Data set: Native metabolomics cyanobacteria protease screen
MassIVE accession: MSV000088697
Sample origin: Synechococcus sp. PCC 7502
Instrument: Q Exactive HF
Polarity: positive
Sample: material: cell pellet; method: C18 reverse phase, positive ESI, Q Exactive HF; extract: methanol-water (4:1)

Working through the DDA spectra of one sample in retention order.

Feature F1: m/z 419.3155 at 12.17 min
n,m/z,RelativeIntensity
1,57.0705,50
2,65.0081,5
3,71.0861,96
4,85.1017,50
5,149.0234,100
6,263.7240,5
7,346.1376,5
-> C26H43O4+ fits the precursor and fragments; [M+H]+ of C26H42O4. Structure not assigned.
Peak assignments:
  57.0705 = C4H9+
  71.0861 = C5H11+
  85.1017 = C6H13+
  149.0234 = C8H5O3+

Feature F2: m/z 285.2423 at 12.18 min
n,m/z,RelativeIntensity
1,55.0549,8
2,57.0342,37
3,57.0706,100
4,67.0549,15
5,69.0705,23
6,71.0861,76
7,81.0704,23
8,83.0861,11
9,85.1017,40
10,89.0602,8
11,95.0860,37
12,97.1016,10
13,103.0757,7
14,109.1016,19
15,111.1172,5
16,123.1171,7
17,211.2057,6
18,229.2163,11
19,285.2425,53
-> Ion formula C17H33O3+; adduct and structure open. Likely class: Glycerolipids. Estimated probability 1.00.
Peak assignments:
  55.0549 = C4H7+
  57.0342 = C3H5O+
  57.0706 = C4H9+
  67.0549 = C5H7+
  69.0705 = C5H9+
  71.0861 = C5H11+
  81.0704 = C6H9+
  83.0861 = C6H11+
  85.1017 = C6H13+
  95.0860 = C7H11+
  97.1016 = C7H13+
  103.0757 = C5H11O2+
  109.1016 = C8H13+
  111.1172 = C8H15+
  123.1171 = C9H15+
  211.2057 = C14H27O+ (loss of C3H6O2)
  229.2163 = C14H29O2+ (loss of C3H4O)
  285.2425 = C17H33O3+ (precursor)

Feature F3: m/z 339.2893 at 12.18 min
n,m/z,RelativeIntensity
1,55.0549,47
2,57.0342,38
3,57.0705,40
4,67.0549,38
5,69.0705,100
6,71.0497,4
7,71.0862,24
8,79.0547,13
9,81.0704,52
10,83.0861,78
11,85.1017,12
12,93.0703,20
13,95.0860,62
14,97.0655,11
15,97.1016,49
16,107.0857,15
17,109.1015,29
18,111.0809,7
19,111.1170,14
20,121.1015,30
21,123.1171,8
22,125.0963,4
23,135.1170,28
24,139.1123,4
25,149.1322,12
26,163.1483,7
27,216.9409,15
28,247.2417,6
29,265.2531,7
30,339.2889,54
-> Ion formula C21H39O3+; adduct and structure open. Likely class: Glycerolipids. Estimated probability 1.00.
Peak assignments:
  55.0549 = C4H7+
  57.0342 = C3H5O+
  57.0705 = C4H9+
  67.0549 = C5H7+
  69.0705 = C5H9+
  71.0497 = C4H7O+
  71.0862 = C5H11+
  79.0547 = C6H7+
  81.0704 = C6H9+
  83.0861 = C6H11+
  85.1017 = C6H13+
  93.0703 = C7H9+
  95.0860 = C7H11+
  97.0655 = C6H9O+
  97.1016 = C7H13+
  107.0857 = C8H11+
  109.1015 = C8H13+
  111.0809 = C7H11O+
  111.1170 = C8H15+
  121.1015 = C9H13+
  123.1171 = C9H15+
  125.0963 = C8H13O+
  135.1170 = C10H15+
  139.1123 = C9H15O+
  149.1322 = C11H17+
  163.1483 = C12H19+
  265.2531 = C18H33O+ (loss of C3H6O2)
  339.2889 = C21H39O3+ (precursor)

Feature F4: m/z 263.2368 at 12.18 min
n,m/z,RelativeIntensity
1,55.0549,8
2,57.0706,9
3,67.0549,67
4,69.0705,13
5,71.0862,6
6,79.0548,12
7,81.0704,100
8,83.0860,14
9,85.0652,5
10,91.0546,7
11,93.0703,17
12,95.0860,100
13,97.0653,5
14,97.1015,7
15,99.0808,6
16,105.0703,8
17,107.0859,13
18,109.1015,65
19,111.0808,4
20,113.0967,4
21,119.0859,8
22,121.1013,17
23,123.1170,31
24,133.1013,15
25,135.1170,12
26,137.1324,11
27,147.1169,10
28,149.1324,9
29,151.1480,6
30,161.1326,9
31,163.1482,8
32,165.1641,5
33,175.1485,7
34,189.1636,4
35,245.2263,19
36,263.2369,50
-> Ion formula C18H31O+; adduct and structure open. Estimated probability 1.00.
Peak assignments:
  55.0549 = C4H7+
  57.0706 = C4H9+
  67.0549 = C5H7+
  69.0705 = C5H9+
  71.0862 = C5H11+
  79.0548 = C6H7+
  81.0704 = C6H9+
  83.0860 = C6H11+
  85.0652 = C5H9O+
  91.0546 = C7H7+
  93.0703 = C7H9+
  95.0860 = C7H11+
  97.0653 = C6H9O+
  97.1015 = C7H13+
  99.0808 = C6H11O+
  105.0703 = C8H9+
  107.0859 = C8H11+
  109.1015 = C8H13+
  111.0808 = C7H11O+
  113.0967 = C7H13O+
  119.0859 = C9H11+
  121.1013 = C9H13+
  123.1170 = C9H15+
  133.1013 = C10H13+
  135.1170 = C10H15+
  137.1324 = C10H17+
  147.1169 = C11H15+
  149.1324 = C11H17+
  151.1480 = C11H19+
  161.1326 = C12H17+
  163.1482 = C12H19+
  165.1641 = C12H21+ (loss of C6H10O)
  175.1485 = C13H19+ (loss of C5H12O)
  189.1636 = C14H21+ (loss of C4H10O)
  245.2263 = C18H29+ (loss of H2O)
  263.2369 = C18H31O+ (precursor)

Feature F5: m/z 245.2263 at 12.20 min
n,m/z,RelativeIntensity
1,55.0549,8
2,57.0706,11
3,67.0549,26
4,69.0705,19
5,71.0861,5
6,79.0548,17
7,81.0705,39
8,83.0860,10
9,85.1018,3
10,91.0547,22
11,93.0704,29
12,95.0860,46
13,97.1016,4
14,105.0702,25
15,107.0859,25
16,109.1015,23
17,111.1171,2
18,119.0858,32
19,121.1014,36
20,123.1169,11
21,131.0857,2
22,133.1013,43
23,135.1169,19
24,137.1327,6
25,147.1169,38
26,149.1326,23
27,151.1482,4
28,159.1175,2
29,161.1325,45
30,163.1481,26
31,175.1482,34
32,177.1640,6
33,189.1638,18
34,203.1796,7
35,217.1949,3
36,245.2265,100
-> Ion formula C18H29+; adduct and structure open. Estimated probability 1.00.
Peak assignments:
  55.0549 = C4H7+
  57.0706 = C4H9+
  67.0549 = C5H7+
  69.0705 = C5H9+
  71.0861 = C5H11+
  79.0548 = C6H7+
  81.0705 = C6H9+
  83.0860 = C6H11+
  85.1018 = C6H13+
  91.0547 = C7H7+
  93.0704 = C7H9+
  95.0860 = C7H11+
  97.1016 = C7H13+
  105.0702 = C8H9+
  107.0859 = C8H11+
  109.1015 = C8H13+
  111.1171 = C8H15+
  119.0858 = C9H11+
  121.1014 = C9H13+
  123.1169 = C9H15+
  131.0857 = C10H11+
  133.1013 = C10H13+
  135.1169 = C10H15+
  137.1327 = C10H17+
  147.1169 = C11H15+ (loss of C7H14)
  149.1326 = C11H17+ (loss of C7H12)
  151.1482 = C11H19+ (loss of C7H10)
  159.1175 = C12H15+ (loss of C6H14)
  161.1325 = C12H17+ (loss of C6H12)
  163.1481 = C12H19+ (loss of C6H10)
  175.1482 = C13H19+ (loss of C5H10)
  177.1640 = C13H21+ (loss of C5H8)
  189.1638 = C14H21+ (loss of C4H8)
  203.1796 = C15H23+ (loss of C3H6)
  217.1949 = C16H25+ (loss of C2H4)
  245.2265 = C18H29+ (precursor)

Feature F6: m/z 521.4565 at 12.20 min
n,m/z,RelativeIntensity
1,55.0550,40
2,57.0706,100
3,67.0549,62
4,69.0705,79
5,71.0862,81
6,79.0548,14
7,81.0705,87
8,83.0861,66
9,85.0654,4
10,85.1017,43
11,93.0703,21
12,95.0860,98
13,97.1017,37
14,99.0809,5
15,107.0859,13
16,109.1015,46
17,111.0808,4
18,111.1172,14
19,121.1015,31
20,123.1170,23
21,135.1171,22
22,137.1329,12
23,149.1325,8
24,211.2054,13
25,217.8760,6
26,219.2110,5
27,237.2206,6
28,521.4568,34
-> C33H61O4+; most likely C33H62O5 as [M+H-H2O]+. No structure assigned. Likely class: Glycerolipids. Estimated probability 0.93.
Peak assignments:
  55.0550 = C4H7+
  57.0706 = C4H9+
  67.0549 = C5H7+
  69.0705 = C5H9+
  71.0862 = C5H11+
  79.0548 = C6H7+
  81.0705 = C6H9+
  83.0861 = C6H11+
  85.0654 = C5H9O+
  85.1017 = C6H13+
  93.0703 = C7H9+
  95.0860 = C7H11+
  97.1017 = C7H13+
  99.0809 = C6H11O+
  107.0859 = C8H11+
  109.1015 = C8H13+
  111.0808 = C7H11O+
  111.1172 = C8H15+
  121.1015 = C9H13+
  123.1170 = C9H15+
  135.1171 = C10H15+
  137.1329 = C10H17+
  149.1325 = C11H17+
  211.2054 = C14H27O+
  219.2110 = C16H27+
  521.4568 = C33H61O4+ (precursor)

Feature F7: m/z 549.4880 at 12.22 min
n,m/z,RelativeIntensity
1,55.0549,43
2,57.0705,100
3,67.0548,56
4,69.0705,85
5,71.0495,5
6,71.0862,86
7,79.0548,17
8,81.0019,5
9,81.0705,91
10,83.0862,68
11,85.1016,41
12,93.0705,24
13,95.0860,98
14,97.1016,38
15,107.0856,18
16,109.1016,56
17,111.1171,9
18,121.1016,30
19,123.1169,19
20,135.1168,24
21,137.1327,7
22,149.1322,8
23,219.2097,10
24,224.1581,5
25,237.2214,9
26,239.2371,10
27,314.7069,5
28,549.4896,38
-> C35H65O4+; most likely C35H66O5 as [M+H-H2O]+. No structure assigned. Likely class: Glycerolipids. Estimated probability 0.97.
Peak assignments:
  55.0549 = C4H7+
  57.0705 = C4H9+
  67.0548 = C5H7+
  69.0705 = C5H9+
  71.0495 = C4H7O+
  71.0862 = C5H11+
  79.0548 = C6H7+
  81.0705 = C6H9+
  83.0862 = C6H11+
  85.1016 = C6H13+
  93.0705 = C7H9+
  95.0860 = C7H11+
  97.1016 = C7H13+
  107.0856 = C8H11+
  109.1016 = C8H13+
  111.1171 = C8H15+
  121.1016 = C9H13+
  123.1169 = C9H15+
  135.1168 = C10H15+
  137.1327 = C10H17+
  149.1322 = C11H17+
  237.2214 = C16H29O+
  239.2371 = C16H31O+
  549.4896 = C35H65O4+ (precursor)

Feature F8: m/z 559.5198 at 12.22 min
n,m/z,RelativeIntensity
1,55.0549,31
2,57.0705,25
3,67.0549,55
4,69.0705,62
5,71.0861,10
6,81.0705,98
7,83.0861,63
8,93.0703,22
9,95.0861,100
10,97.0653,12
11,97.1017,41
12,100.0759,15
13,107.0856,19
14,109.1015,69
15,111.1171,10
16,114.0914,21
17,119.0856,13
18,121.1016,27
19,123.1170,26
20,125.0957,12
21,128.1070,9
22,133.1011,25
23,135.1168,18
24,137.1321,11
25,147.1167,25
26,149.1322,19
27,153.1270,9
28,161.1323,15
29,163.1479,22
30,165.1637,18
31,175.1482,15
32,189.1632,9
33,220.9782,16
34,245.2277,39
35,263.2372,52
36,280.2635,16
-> Ion formula C36H67N2O2+; adduct and structure open. Estimated probability 0.95.
Peak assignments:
  55.0549 = C4H7+
  57.0705 = C4H9+
  67.0549 = C5H7+
  69.0705 = C5H9+
  71.0861 = C5H11+
  81.0705 = C6H9+
  83.0861 = C6H11+
  93.0703 = C7H9+
  95.0861 = C7H11+
  97.0653 = C6H9O+
  97.1017 = C7H13+
  100.0759 = C5H10NO+
  107.0856 = C8H11+
  109.1015 = C8H13+
  111.1171 = C8H15+
  114.0914 = C6H12NO+
  119.0856 = C9H11+
  121.1016 = C9H13+
  123.1170 = C9H15+
  125.0957 = C8H13O+
  128.1070 = C7H14NO+
  133.1011 = C10H13+
  135.1168 = C10H15+
  137.1321 = C10H17+
  147.1167 = C11H15+
  149.1322 = C11H17+
  153.1270 = C10H17O+
  161.1323 = C12H17+
  163.1479 = C12H19+
  165.1637 = C12H21+
  175.1482 = C13H19+
  245.2277 = C18H29+
  263.2372 = C18H31O+
  280.2635 = C18H34NO+

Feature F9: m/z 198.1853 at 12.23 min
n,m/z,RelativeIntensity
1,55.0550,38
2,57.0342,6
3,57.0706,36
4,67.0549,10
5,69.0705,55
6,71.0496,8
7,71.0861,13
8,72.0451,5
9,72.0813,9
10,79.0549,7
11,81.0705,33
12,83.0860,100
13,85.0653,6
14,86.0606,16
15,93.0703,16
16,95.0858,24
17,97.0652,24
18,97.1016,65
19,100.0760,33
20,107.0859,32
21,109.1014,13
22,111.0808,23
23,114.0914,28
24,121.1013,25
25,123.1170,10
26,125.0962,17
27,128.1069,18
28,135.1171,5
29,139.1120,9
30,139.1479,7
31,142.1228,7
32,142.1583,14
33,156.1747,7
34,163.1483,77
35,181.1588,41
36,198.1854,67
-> Ion formula C12H24NO+; adduct and structure open. Estimated probability 1.00.
Chance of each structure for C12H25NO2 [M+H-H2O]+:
  3-hydroxydodecanamide, CCCCCCCCCC(O)CC(N)=O 7%
  CCCCCCC(O)CCCCC(N)=O (in silico) 3%
  something else 90%
Peak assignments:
  55.0550 = C4H7+
  57.0342 = C3H5O+
  57.0706 = C4H9+
  67.0549 = C5H7+
  69.0705 = C5H9+
  71.0496 = C4H7O+
  71.0861 = C5H11+
  72.0451 = C3H6NO+
  72.0813 = C4H10N+
  79.0549 = C6H7+
  81.0705 = C6H9+
  83.0860 = C6H11+
  85.0653 = C5H9O+
  86.0606 = C4H8NO+
  93.0703 = C7H9+
  95.0858 = C7H11+
  97.0652 = C6H9O+
  97.1016 = C7H13+
  100.0760 = C5H10NO+ (loss of C7H14)
  107.0859 = C8H11+ (loss of C4H13NO)
  109.1014 = C8H13+ (loss of C4H11NO)
  111.0808 = C7H11O+ (loss of C5H13N)
  114.0914 = C6H12NO+ (loss of C6H12)
  121.1013 = C9H13+ (loss of C3H11NO)
  123.1170 = C9H15+ (loss of C3H9NO)
  125.0962 = C8H13O+ (loss of C4H11N)
  128.1069 = C7H14NO+ (loss of C5H10)
  135.1171 = C10H15+ (loss of C2H9NO)
  139.1120 = C9H15O+ (loss of C3H9N)
  139.1479 = C10H19+ (loss of C2H5NO)
  142.1228 = C8H16NO+ (loss of C4H8)
  156.1747 = C10H22N+ (loss of C2H2O)
  163.1483 = C12H19+ (loss of H2O + NH3)
  181.1588 = C12H21O+ (loss of NH3)
  198.1854 = C12H24NO+ (precursor)

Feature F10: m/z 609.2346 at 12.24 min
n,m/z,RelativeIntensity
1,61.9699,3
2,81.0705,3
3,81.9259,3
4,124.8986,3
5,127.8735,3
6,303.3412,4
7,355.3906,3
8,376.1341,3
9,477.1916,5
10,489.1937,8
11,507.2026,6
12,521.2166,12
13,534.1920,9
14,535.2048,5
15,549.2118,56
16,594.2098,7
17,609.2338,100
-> Not annotated.

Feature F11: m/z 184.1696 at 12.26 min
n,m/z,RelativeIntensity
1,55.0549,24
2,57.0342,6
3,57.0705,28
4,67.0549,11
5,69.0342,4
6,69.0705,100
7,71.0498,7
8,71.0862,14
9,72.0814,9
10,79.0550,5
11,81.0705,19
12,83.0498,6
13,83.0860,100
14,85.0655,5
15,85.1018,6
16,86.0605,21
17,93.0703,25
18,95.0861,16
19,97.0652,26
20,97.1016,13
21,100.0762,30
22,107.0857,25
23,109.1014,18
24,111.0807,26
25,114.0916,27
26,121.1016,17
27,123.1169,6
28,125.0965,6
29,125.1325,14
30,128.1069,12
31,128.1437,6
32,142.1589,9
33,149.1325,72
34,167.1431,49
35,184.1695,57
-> Ion formula C11H22NO+; adduct and structure open. Estimated probability 0.99.
Peak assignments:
  55.0549 = C4H7+
  57.0342 = C3H5O+
  57.0705 = C4H9+
  67.0549 = C5H7+
  69.0342 = C4H5O+
  69.0705 = C5H9+
  71.0498 = C4H7O+
  71.0862 = C5H11+
  72.0814 = C4H10N+
  79.0550 = C6H7+
  81.0705 = C6H9+
  83.0498 = C5H7O+
  83.0860 = C6H11+
  85.0655 = C5H9O+ (loss of C6H13N)
  85.1018 = C6H13+ (loss of C5H9NO)
  86.0605 = C4H8NO+ (loss of C7H14)
  93.0703 = C7H9+ (loss of C4H13NO)
  95.0861 = C7H11+ (loss of C4H11NO)
  97.0652 = C6H9O+ (loss of C5H13N)
  97.1016 = C7H13+ (loss of C4H9NO)
  100.0762 = C5H10NO+ (loss of C6H12)
  107.0857 = C8H11+ (loss of C3H11NO)
  109.1014 = C8H13+ (loss of C3H9NO)
  111.0807 = C7H11O+ (loss of C4H11N)
  114.0916 = C6H12NO+ (loss of C5H10)
  121.1016 = C9H13+ (loss of C2H9NO)
  123.1169 = C9H15+ (loss of C2H7NO)
  125.0965 = C8H13O+ (loss of C3H9N)
  125.1325 = C9H17+ (loss of C2H5NO)
  128.1069 = C7H14NO+ (loss of C4H8)
  128.1437 = C8H18N+ (loss of C3H4O)
  142.1589 = C9H20N+ (loss of C2H2O)
  149.1325 = C11H17+ (loss of H2O + NH3)
  167.1431 = C11H19O+ (loss of NH3)
  184.1695 = C11H22NO+ (precursor)

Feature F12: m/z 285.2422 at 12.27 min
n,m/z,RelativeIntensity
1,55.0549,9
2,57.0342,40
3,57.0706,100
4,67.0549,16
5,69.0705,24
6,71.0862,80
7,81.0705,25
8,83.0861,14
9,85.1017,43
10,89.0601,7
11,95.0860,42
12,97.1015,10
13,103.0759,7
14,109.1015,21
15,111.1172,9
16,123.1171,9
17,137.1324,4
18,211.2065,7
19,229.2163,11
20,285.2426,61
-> Ion formula C17H33O3+; adduct and structure open. Likely class: Glycerolipids. Estimated probability 1.00.
Peak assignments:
  55.0549 = C4H7+
  57.0342 = C3H5O+
  57.0706 = C4H9+
  67.0549 = C5H7+
  69.0705 = C5H9+
  71.0862 = C5H11+
  81.0705 = C6H9+
  83.0861 = C6H11+
  85.1017 = C6H13+
  95.0860 = C7H11+
  97.1015 = C7H13+
  103.0759 = C5H11O2+
  109.1015 = C8H13+
  111.1172 = C8H15+
  123.1171 = C9H15+
  137.1324 = C10H17+
  211.2065 = C14H27O+ (loss of C3H6O2)
  229.2163 = C14H29O2+ (loss of C3H4O)
  285.2426 = C17H33O3+ (precursor)
